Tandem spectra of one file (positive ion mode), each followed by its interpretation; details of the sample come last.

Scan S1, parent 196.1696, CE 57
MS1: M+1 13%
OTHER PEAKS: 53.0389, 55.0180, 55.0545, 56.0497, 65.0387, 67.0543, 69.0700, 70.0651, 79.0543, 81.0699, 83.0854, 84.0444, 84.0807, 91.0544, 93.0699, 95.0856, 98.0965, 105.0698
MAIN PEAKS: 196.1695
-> C12H22NO+; most likely C12H21NO as [M+H]+. No structure assigned. RT 4.3 min.
Structure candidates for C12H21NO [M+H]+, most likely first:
5-[(E)-oct-1-enyl]pyrrolidin-2-one, CCCCCCC=CC1CCC(=O)N1 (0.17)
not listed (0.83)
Peaks:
196.1695: C12H22NO+ precursor
105.0698: C8H9+ (loss of C4H13NO)
98.0965: C6H12N+ (loss of C6H10O)
95.0856: C7H11+
93.0699: C7H9+
91.0544: C7H7+
84.0807: C5H10N+
84.0444: C4H6NO+
83.0854: C6H11+
81.0699: C6H9+
79.0543: C6H7+
70.0651: C4H8N+
69.0700: C5H9+
67.0543: C5H7+
65.0387: C5H5+
56.0497: C3H6N+
55.0545: C4H7+
55.0180: C3H3O+
53.0389: C4H5+

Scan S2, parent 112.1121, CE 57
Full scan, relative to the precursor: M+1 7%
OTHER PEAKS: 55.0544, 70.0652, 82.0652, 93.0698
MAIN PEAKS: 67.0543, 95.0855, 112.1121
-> The ion is C7H14N+. RT 4.4 min.
Peaks:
112.1121: C7H14N+ precursor
95.0855: C7H11+ (loss of NH3)
67.0543: C5H7+ (loss of C2H7N)
55.0544: C4H7+ (loss of C3H7N)

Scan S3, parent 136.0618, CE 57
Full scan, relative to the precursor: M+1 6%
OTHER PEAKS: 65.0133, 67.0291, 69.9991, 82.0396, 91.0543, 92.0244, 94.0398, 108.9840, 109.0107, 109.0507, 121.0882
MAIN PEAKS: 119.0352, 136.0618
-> The ion is C5H6N5+. RT 4.4 min.
Peaks:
136.0618: C5H6N5+ precursor
119.0352: C5H3N4+ (loss of NH3)
109.0507: C4H5N4+ (loss of HCN)
94.0398: C4H4N3+ (loss of CH2N2)
92.0244: C4H2N3+ (loss of CH4N2)
67.0291: C3H3N2+ (loss of C2H3N3)
65.0133: C3HN2+ (loss of C2H5N3)

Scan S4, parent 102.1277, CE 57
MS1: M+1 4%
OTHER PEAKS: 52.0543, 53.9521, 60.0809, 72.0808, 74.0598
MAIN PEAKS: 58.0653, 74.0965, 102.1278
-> The ion is C6H16N+. Likely class: Organonitrogen compounds. RT 4.4 min.
Peaks:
102.1278: C6H16N+ precursor
74.0965: C4H12N+ (loss of C2H4)
72.0808: C4H10N+ (loss of C2H6)
60.0809: C3H10N+ (loss of C3H6)
58.0653: C3H8N+ (loss of C3H8)

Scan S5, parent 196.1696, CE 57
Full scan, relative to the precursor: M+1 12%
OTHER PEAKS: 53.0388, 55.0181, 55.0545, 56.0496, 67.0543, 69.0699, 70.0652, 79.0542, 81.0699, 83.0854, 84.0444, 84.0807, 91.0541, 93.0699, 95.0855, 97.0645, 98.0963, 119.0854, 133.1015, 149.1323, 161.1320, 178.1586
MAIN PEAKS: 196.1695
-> C12H22NO+; most likely C12H21NO as [M+H]+. No structure assigned. RT 4.4 min.
Structure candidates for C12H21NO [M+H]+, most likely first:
5-[(E)-oct-1-enyl]pyrrolidin-2-one, CCCCCCC=CC1CCC(=O)N1 (0.16)
not listed (0.84)
Peaks:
196.1695: C12H22NO+ precursor
178.1586: C12H20N+ (loss of H2O)
161.1320: C12H17+ (loss of H2O + NH3)
149.1323: C11H17+ (loss of CH5NO)
133.1015: C10H13+ (loss of C2H9NO)
119.0854: C9H11+ (loss of C3H11NO)
98.0963: C6H12N+ (loss of C6H10O)
97.0645: C6H9O+ (loss of C6H13N)
95.0855: C7H11+
93.0699: C7H9+
91.0541: C7H7+
84.0807: C5H10N+
84.0444: C4H6NO+
83.0854: C6H11+
81.0699: C6H9+
79.0542: C6H7+
70.0652: C4H8N+
69.0699: C5H9+
67.0543: C5H7+
56.0496: C3H6N+
55.0545: C4H7+
55.0181: C3H3O+
53.0388: C4H5+

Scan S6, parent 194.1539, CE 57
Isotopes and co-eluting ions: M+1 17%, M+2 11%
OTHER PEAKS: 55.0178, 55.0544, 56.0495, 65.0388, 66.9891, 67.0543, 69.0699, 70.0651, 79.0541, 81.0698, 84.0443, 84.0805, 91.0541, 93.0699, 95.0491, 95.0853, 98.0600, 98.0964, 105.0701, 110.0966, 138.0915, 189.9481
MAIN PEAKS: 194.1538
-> C12H20NO+; most likely C12H19NO as [M+H]+. No structure assigned. RT 4.4 min.
Structure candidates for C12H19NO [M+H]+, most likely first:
1-azatricyclo[7.3.1.05,13]tridecan-2-one, O=C1CCC2CCCC3CCCN1C32 (0.15)
4-methyl-9-azatricyclo[7.3.0.03,5]dodecan-8-one, CC1C2CCC(=O)N3CCCC3CC12 (0.06)
C=CCC1CCCC(=O)N2CCCC12 (0.05)
not listed (0.74)
Peaks:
194.1538: C12H20NO+ precursor
138.0915: C8H12NO+ (loss of C4H8)
110.0966: C7H12N+ (loss of C5H8O)
105.0701: C8H9+ (loss of C4H11NO)
98.0964: C6H12N+ (loss of C6H8O)
98.0600: C5H8NO+ (loss of C7H12)
95.0853: C7H11+ (loss of C5H9NO)
95.0491: C6H7O+ (loss of C6H13N)
93.0699: C7H9+
91.0541: C7H7+
84.0805: C5H10N+
84.0443: C4H6NO+
81.0698: C6H9+
79.0541: C6H7+
70.0651: C4H8N+
69.0699: C5H9+
67.0543: C5H7+
65.0388: C5H5+
56.0495: C3H6N+
55.0544: C4H7+
55.0178: C3H3O+

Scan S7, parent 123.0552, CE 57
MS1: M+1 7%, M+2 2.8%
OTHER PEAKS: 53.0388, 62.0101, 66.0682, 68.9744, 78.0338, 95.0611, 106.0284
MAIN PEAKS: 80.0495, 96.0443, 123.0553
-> Putatively Nicotinamide (C6H6N2O, [M+H]+): N=C(O)c1cccnc1. Compound class: Organoheterocyclic compounds / Pyridines and derivatives. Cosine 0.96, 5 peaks. RT 4.4 min.
Peaks:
123.0553: C6H7N2O+ precursor
106.0284: C6H4NO+ (loss of NH3)
96.0443: C5H6NO+ (loss of HCN)
80.0495: C5H6N+ (loss of HNCO)
78.0338: C5H4N+ (loss of CH3NO)
53.0388: C4H5+ (loss of C2H2N2O)

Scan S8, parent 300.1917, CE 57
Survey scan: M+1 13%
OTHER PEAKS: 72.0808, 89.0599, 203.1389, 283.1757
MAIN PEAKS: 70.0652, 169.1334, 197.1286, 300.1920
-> C14H26N3O4+; most likely C14H25N3O4 as [M+H]+. No structure assigned. Likely class: Carboxylic acids and derivatives. RT 4.4 min.
Peaks:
300.1920: C14H26N3O4+ precursor
203.1389: C9H19N2O3+ (loss of C5H7NO)
197.1286: C10H17N2O2+
169.1334: C9H17N2O+
72.0808: C4H10N+
70.0652: C4H8N+

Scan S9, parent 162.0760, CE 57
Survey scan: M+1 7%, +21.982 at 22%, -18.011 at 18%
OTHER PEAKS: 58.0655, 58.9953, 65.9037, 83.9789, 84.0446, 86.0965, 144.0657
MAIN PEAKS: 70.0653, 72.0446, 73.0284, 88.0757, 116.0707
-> C6H12NO4+; most likely C6H11NO4 as [M+H]+. No structure assigned. RT 4.4 min.
Peaks:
144.0657: C6H10NO3+ (loss of H2O)
116.0707: C5H10NO2+ (loss of CH2O2)
88.0757: C4H10NO+ (loss of C2H2O3)
84.0446: C4H6NO+ (loss of C2H6O3)
73.0284: C3H5O2+ (loss of C3H7NO2)
72.0446: C3H6NO+ (loss of C3H6O3)
70.0653: C4H8N+ (loss of C2H4O4)
58.0655: C3H8N+

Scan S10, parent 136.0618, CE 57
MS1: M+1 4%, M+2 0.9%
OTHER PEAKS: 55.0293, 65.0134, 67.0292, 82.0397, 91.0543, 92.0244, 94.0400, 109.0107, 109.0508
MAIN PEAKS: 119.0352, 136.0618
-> The ion is C5H6N5+. Likely class: Imidazopyrimidines. RT 4.4 min.
Peaks:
136.0618: C5H6N5+ precursor
119.0352: C5H3N4+ (loss of NH3)
109.0508: C4H5N4+ (loss of HCN)
94.0400: C4H4N3+ (loss of CH2N2)
92.0244: C4H2N3+ (loss of CH4N2)
67.0292: C3H3N2+ (loss of C2H3N3)

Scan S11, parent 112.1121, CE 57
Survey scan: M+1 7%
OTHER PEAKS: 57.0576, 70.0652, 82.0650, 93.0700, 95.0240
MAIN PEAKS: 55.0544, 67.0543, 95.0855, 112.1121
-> The ion is C7H14N+. RT 4.4 min.
Peaks:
112.1121: C7H14N+ precursor
95.0855: C7H11+ (loss of NH3)
82.0650: C5H8N+ (loss of C2H6)
67.0543: C5H7+ (loss of C2H7N)
55.0544: C4H7+ (loss of C3H7N)

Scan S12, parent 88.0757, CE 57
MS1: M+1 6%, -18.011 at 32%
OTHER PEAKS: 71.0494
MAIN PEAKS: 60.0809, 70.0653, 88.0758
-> C4H10NO+; most likely C4H9NO as [M+H]+. No structure assigned. RT 4.4 min.
Peaks:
88.0758: C4H10NO+ precursor
71.0494: C4H7O+ (loss of NH3)
70.0653: C4H8N+ (loss of H2O)
60.0809: C3H10N+ (loss of CO)

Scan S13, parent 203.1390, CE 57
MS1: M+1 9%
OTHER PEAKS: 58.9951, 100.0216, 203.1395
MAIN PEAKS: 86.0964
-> The ion is C9H19N2O3+. Likely class: Carboxylic acids and derivatives. RT 4.4 min.
Structure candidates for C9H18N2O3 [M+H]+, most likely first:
Leu-ala, CC(C)CC(N)C(=O)NC(C)C(=O)O (0.24)
Ala-Leu, CC(C)CC(NC(=O)C(C)N)C(=O)O (0.03)
not listed (0.73)
Peaks:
203.1395: C9H19N2O3+ precursor
86.0964: C5H12N+

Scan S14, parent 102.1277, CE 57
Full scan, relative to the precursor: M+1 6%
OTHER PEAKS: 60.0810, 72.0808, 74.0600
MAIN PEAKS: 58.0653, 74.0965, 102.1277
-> The ion is C6H16N+. Likely class: Organonitrogen compounds. RT 4.4 min.
Peaks:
102.1277: C6H16N+ precursor
74.0965: C4H12N+ (loss of C2H4)
72.0808: C4H10N+ (loss of C2H6)
60.0810: C3H10N+ (loss of C3H6)
58.0653: C3H8N+ (loss of C3H8)

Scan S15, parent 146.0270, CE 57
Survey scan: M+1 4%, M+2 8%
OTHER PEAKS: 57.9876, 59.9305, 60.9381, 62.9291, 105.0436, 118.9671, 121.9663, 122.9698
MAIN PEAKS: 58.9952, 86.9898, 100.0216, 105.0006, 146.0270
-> The ion is C5H8NO2S+. Likely class: Carboxylic acids and derivatives. RT 4.4 min.
Peaks:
146.0270: C5H8NO2S+ precursor
105.0006: C3H5O2S+ (loss of C2H3N)
100.0216: C4H6NS+ (loss of CH2O2)
86.9898: C3H3OS+ (loss of C2H5NO)
58.9952: C2H3S+ (loss of C3H5NO2)

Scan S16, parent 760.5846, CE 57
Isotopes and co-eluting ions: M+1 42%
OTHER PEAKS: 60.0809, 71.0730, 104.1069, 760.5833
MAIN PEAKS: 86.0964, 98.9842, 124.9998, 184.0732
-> Lipid: PC 34:1 (C42H82NO8P, [M+H]+). RT 4.5 min.
Peaks:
760.5833: C42H83NO8P+ precursor
184.0732: C5H15NO4P+
124.9998: C2H6O4P+
98.9842: H4O4P+
86.0964: C5H12N+
60.0809: C3H10N+

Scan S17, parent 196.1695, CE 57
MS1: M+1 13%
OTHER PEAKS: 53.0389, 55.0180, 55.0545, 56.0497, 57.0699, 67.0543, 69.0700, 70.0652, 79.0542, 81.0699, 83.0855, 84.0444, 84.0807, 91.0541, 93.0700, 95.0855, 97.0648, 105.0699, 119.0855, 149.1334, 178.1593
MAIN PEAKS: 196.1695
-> C12H22NO+; most likely C12H21NO as [M+H]+. No structure assigned. RT 4.5 min.
Structure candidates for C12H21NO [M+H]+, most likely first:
5-[(E)-oct-1-enyl]pyrrolidin-2-one, CCCCCCC=CC1CCC(=O)N1 (0.17)
not listed (0.83)
Peaks:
196.1695: C12H22NO+ precursor
178.1593: C12H20N+ (loss of H2O)
149.1334: C11H17+ (loss of CH5NO)
119.0855: C9H11+ (loss of C3H11NO)
105.0699: C8H9+ (loss of C4H13NO)
97.0648: C6H9O+ (loss of C6H13N)
95.0855: C7H11+
93.0700: C7H9+
91.0541: C7H7+
84.0807: C5H10N+
84.0444: C4H6NO+
83.0855: C6H11+
81.0699: C6H9+
79.0542: C6H7+
70.0652: C4H8N+
69.0700: C5H9+
67.0543: C5H7+
57.0699: C4H9+
56.0497: C3H6N+
55.0545: C4H7+
55.0180: C3H3O+
53.0389: C4H5+

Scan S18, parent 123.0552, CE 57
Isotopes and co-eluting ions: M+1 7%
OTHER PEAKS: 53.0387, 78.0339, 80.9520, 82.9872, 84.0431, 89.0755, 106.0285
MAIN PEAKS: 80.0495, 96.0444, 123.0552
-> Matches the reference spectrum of Nicotinamide. Formula C6H6N2O, ion [M+H]+, structure N=C(O)c1cccnc1. No standard was run, so an isomer is possible. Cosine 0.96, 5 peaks. RT 4.5 min.
Peaks:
123.0552: C6H7N2O+ precursor
106.0285: C6H4NO+ (loss of NH3)
96.0444: C5H6NO+ (loss of HCN)
80.0495: C5H6N+ (loss of HNCO)
78.0339: C5H4N+ (loss of CH3NO)
53.0387: C4H5+ (loss of C2H2N2O)

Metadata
Sample origin: Homo sapiens; Rickettsia parkeri
Acquired on: Thermo Q Exactive HF hybrid Orbitrap
Study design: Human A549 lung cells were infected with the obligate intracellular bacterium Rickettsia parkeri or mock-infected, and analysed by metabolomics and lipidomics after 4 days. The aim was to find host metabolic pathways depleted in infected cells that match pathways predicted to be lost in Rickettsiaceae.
Sample: strain: A549; material: A549 cells; time: 4 days; treatment: Rickettsia parkeri infection; genotype: Rickettsia parkeri & human
Dataset: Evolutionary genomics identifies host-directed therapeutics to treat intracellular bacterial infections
